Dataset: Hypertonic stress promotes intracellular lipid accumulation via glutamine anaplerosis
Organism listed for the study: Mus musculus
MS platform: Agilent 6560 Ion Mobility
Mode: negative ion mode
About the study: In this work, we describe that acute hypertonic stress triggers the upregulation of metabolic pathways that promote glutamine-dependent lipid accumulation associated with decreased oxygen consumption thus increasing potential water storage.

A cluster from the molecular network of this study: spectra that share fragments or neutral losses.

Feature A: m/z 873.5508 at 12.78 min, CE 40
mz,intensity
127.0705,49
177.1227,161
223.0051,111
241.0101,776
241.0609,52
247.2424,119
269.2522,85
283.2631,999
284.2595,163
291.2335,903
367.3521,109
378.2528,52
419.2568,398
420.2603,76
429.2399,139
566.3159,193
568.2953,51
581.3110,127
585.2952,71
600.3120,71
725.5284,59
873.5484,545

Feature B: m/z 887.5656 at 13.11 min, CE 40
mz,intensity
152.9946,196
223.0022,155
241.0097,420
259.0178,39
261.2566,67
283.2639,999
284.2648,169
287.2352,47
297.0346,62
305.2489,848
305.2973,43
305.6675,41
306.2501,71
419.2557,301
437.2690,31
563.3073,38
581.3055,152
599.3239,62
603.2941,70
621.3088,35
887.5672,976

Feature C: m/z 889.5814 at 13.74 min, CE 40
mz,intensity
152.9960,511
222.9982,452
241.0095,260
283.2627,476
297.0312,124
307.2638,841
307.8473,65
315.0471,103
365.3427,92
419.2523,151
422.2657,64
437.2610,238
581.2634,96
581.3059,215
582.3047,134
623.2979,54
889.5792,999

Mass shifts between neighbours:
C = B +H2 (2.0158)
B = A +CH2 (14.0147)

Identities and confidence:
B: Fragments are those of a phosphatidylinositol. Mass fits PI 18:0_20:3, C47H85O13P, as [M-H]-.
C: Likely formula C47H87O13P ([M-H]-, ion C47H86O13P-). Likely class: Glycerophospholipids.
A: PI 18:0_19:3, C46H83O13P, [M-H]-; phosphatidylinositol by its class-specific fragments.
